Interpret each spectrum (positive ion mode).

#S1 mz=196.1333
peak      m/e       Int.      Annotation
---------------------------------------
1         91.055    3         C7H7+
2         105.070   4         C8H9+
3         118.066   4         C8H8N+
4         133.065   3
5         150.091   13        C9H12NO+
6         150.128   4
7         164.071   24
8         178.123   100       C11H16NO+
9         196.133   64        C11H18NO2+ precursor
Annotation?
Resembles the [M+H]+ spectrum of Dimetofrine (CNCC(O)c1cc(OC)c(O)c(OC)c1, m/z 228.1230); the precursor differs by -O2. Formula C11H17NO2, [M+H]+. The scaffold is a hypothesis. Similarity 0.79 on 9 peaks. Retention 6.0 min.

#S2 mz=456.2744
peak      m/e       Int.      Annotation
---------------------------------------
1         110.097   6         C7H12N+
2         163.075   4         C10H11O2+
3         189.091   5         C12H13O2+
4         248.201   5         C16H26NO+
5         257.177   6
6         258.185   44        C17H24NO+
7         274.180   24        C17H24NO2+
8         343.154   3
9         402.243   13        C27H32NO2+
10        403.173   5
11        420.253   32        C27H34NO3+
12        421.192   7
13        438.264   100       C27H36NO4+
14        456.274   64        C27H38NO5+ precursor
Best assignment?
Ion formula C27H38NO5+; adduct and structure open. Retention 6.0 min.

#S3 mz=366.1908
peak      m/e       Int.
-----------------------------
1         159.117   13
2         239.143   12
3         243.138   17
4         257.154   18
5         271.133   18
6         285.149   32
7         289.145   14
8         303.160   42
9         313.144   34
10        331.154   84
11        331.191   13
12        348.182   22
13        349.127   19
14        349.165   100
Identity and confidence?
No confident match or formula. Retention 6.0 min.

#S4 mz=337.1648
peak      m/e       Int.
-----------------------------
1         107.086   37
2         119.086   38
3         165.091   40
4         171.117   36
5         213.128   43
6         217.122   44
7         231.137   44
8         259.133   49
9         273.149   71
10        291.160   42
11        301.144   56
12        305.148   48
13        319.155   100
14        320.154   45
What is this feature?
Unassigned. Retention 6.0 min.

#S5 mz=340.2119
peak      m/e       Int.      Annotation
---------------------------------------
1         79.055    9         C6H7+
2         80.050    18        C5H6N+
3         81.071    9         C6H9+
4         91.055    13        C7H7+
5         93.070    9         C7H9+
6         105.070   9         C8H9+
7         117.070   9         C9H9+
8         119.086   10        C9H11+
9         131.086   10        C10H11+
10        286.180   14        C18H24NO2+
11        304.191   26        C18H26NO3+
12        305.138   15
13        322.202   100       C18H28NO4+
14        323.149   19
What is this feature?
Ion formula C18H30NO5+; adduct and structure open. Retention 6.1 min.

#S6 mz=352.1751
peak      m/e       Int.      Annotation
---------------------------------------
1         243.138   23        C16H19O2+
2         245.092   25
3         246.095   66
4         271.134   34        C17H19O3+
5         288.105   23
6         289.144   39        C17H21O4+
7         299.165   18
8         317.139   65        C18H21O5+
9         317.175   34
10        320.128   20
11        334.166   21        C18H24NO5+
12        335.150   100       C18H23O6+
13        335.186   32
14        352.175   71        C18H26NO6+ precursor
What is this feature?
Ion formula C18H26NO6+; adduct and structure open. Retention 6.1 min.

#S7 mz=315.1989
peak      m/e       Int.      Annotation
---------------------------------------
1         81.071    11        C6H9+
2         95.086    16        C7H11+
3         97.102    8         C7H13+
4         105.070   8         C8H9+
5         109.102   12        C8H13+
6         119.016   7         C4H7O2S+
7         119.086   12        C9H11+
8         123.117   6         C9H15+
9         131.016   6         C5H7O2S+
10        133.101   6
11        143.016   14        C6H7O2S+
12        165.091   7         C10H13O2+
13        189.164   15        C14H21+
14        315.199   100       C17H31O3S+ precursor
Annotation?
Level 4: C17H31O3S+. Retention 6.1 min.

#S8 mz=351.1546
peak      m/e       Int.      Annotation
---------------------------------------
1         164.071   6         C9H10NO2+
2         203.082   6         C11H11N2O2+
3         217.098   15        C12H13N2O2+
4         227.082   7
5         241.098   15        C14H13N2O2+
6         242.081   6         C14H12NO3+
7         245.092   100       C13H13N2O3+
8         259.108   15        C14H15N2O3+
9         270.076   6         C15H12NO4+
10        273.124   10        C15H17N2O3+
11        287.103   26        C15H15N2O4+
12        291.134   18        C15H19N2O4+
13        319.129   31        C16H19N2O5+
14        351.153   29        C17H23N2O6+ precursor
What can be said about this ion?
Ion formula C17H23N2O6+; adduct and structure open. Retention 6.1 min.

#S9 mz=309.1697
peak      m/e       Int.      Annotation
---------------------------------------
1         81.071    24        C6H9+
2         93.071    20        C7H9+
3         109.065   30        C7H9O+
4         119.086   19        C9H11+
5         123.081   27        C8H11O+
6         137.060   24        C8H9O2+
7         175.112   20        C12H15O+
8         189.128   19        C13H17O+
9         217.123   19        C14H17O2+
10        231.138   44        C15H19O2+
11        249.148   24
12        263.164   100       C16H23O3+
13        291.160   42        C17H23O4+
14        309.169   47        C17H25O5+ precursor
Annotation?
Ion formula C17H25O5+; adduct and structure open. Retention 6.2 min.

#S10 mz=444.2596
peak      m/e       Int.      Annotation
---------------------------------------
1         83.050    28        C5H7O+
2         93.071    19        C7H9+
3         95.050    41        C6H7O+
4         95.086    21        C7H11+
5         97.065    20        C6H9O+
6         107.086   16        C8H11+
7         109.065   36        C7H9O+
8         125.060   25        C7H9O2+
9         137.096   18        C9H13O+
10        143.071   19        C7H11O3+
11        157.086   17        C8H13O3+
12        165.091   100       C10H13O2+
13        197.117   64        C11H17O3+
14        409.193   19
What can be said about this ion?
Ion formula C22H38NO8+; adduct and structure open. Retention 6.2 min.

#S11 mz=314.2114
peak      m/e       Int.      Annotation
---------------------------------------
1         146.096   7         C10H12N+
2         191.107   2         C12H15O2+
3         200.144   12        C14H18N+
4         214.159   3         C15H20N+
5         215.167   31        C15H21N+•
6         219.102   3
7         251.128   4
8         261.148   2
9         265.107   2
10        279.123   6
11        279.159   4
12        297.134   6
13        297.170   3
14        314.212   100       C20H28NO2+ precursor
Annotation?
Ion formula C20H28NO2+; adduct and structure open. Retention 6.2 min.

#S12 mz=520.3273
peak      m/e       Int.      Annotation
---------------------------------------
1         81.070    2         C6H9+
2         82.066    2
3         93.070    5         C7H9+
4         105.070   3         C8H9+
5         107.086   3         C8H11+
6         110.097   57        C7H12N+
7         124.112   8         C8H14N+
8         150.128   4         C10H16N+
9         396.290   2         C26H38NO2+
10        414.300   11        C26H40NO3+
11        432.311   22        C26H42NO4+
12        484.307   6         C29H42NO5+
13        502.317   27        C29H44NO6+
14        520.328   100       C29H46NO7+ precursor
Identity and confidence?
Ion formula C29H46NO7+; adduct and structure open. Retention 6.2 min.

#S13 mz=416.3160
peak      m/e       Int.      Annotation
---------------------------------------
1         95.050    2         C6H7O+
2         123.081   2         C8H11O+
3         160.112   6         C11H14N+
4         184.113   2         C13H14N+
5         186.128   25        C13H16N+
6         188.143   5         C13H18N+
7         212.143   4         C15H18N+
8         226.159   12        C16H20N+
9         335.150   2
10        363.183   2
11        381.155   2
12        381.198   2
13        398.309   2
14        416.319   100       C26H42NO3+ precursor
Best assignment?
Best ion formula, uncertain: C26H42NO3+. Retention 6.2 min.

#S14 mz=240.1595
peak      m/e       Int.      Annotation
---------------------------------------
1         84.081    2         C5H10N+
2         95.086    2         C7H11+
3         98.097    4         C6H12N+
4         100.076   3         C5H10NO+
5         124.112   6         C8H14N+
6         176.144   4         C12H18N+
7         194.154   16        C12H20NO+
8         196.170   8         C12H22NO+
9         204.138   3         C13H18NO+
10        205.122   3         C13H17O2+
11        212.165   8         C12H22NO2+
12        222.149   21        C13H20NO2+
13        223.133   7         C13H19O3+
14        240.159   100       C13H22NO3+ precursor
Best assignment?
Ion formula C13H22NO3+; adduct and structure open. Retention 6.2 min.

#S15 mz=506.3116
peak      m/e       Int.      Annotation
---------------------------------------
1         81.071    3
2         93.070    6         C7H9+
3         110.097   100       C7H12N+
4         135.080   3
5         150.128   5         C10H16N+
6         414.301   5         C26H40NO3+
7         432.311   6         C26H42NO4+
8         470.291   16        C28H40NO5+
9         488.301   32        C28H42NO6+
10        506.314   92        C28H44NO7+ precursor
Best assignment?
Best ion formula, uncertain: C28H44NO7+. Retention 6.3 min.

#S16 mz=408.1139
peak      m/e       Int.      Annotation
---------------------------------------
1         85.029    13        C4H5O2+
2         103.039   20        C4H7O3+
3         113.024   100       C5H5O3+
4         243.050   12        C10H11O7+
5         373.163   5
6         391.177   5
Identity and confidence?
C15H22NO12+; most likely C15H18O12 as [M+NH4]+. No structure assigned. Retention 6.3 min.

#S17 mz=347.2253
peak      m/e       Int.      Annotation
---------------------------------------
1         81.071    11        C6H9+
2         83.086    6         C6H11+
3         93.071    5         C7H9+
4         95.086    12        C7H11+
5         97.102    8         C7H13+
6         105.070   7         C8H9+
7         107.086   4         C8H11+
8         109.102   9         C8H13+
9         119.086   12        C9H11+
10        123.117   4         C9H15+
11        133.101   6
12        145.105   7         C8H17S+
13        189.164   11        C14H21+
14        347.226   100       C18H35O4S+ precursor
Identity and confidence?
Formula C18H34O4S ([M+H]+), rings plus double bonds: 2. No structure assigned. Retention 6.3 min.

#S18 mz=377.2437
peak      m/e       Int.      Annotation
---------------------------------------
1         83.060    6         C4H7N2+
2         105.070   2         C8H9+
3         107.086   3         C8H11+
4         109.076   6         C6H9N2+
5         123.091   4
6         132.081   3         C9H10N+
7         147.092   5         C9H11N2+
8         149.107   5         C9H13N2+
9         175.123   7         C11H15N2+
10        327.207   16        C20H27N2O2+
11        341.222   3
12        345.217   5         C20H29N2O3+
13        359.233   54        C21H31N2O3+
14        377.244   100       C21H33N2O4+ precursor
Best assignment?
C21H33N2O4+; most likely C21H32N2O4 as [M+H]+. No structure assigned. Retention 6.4 min.

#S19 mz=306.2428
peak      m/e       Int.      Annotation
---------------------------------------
1         81.071    9         C6H9+
2         93.070    4         C7H9+
3         95.086    15        C7H11+
4         102.055   7         C4H8NO2+
5         107.086   8         C8H11+
6         109.102   13        C8H13+
7         121.101   6         C9H13+
8         123.117   7         C9H15+
9         135.117   5         C10H15+
10        163.148   15        C12H19+
11        170.118   8         C9H16NO2+
12        246.222   5         C17H28N+
13        264.232   6         C17H30NO+
14        306.243   100       C19H32NO2+ precursor
Which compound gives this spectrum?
Ion formula C19H32NO2+; adduct and structure open. Retention 6.5 min.

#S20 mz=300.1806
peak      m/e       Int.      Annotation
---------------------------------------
1         97.065    15        C6H9O+
2         107.086   10        C8H11+
3         113.060   11        C6H9O2+
4         113.096   27        C7H13O+
5         129.055   14        C6H9O3+
6         137.096   11        C9H13O+
7         155.107   83        C9H15O2+
8         181.086   24        C10H13O3+
9         181.122   10        C11H17O2+
10        207.102   11        C12H15O3+
11        223.133   38        C13H19O3+
12        225.112   28        C12H17O4+
13        265.143   44        C15H21O4+
14        283.154   100       C15H23O5+
Identity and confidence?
C15H26NO5+; most likely C15H22O5 as [M+NH4]+. No structure assigned. Retention 6.5 min.

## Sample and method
Source given for the study: environmental samples
Mass spectrometer: Q Exactive
Study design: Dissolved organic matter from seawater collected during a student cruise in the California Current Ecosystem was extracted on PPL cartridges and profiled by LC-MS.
Extract: solid-phase extraction, PPL cartridge
Material: seawater dissolved organic matter
Setting: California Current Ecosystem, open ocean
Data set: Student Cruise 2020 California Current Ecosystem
Tags: DOM, Ocean, CCE
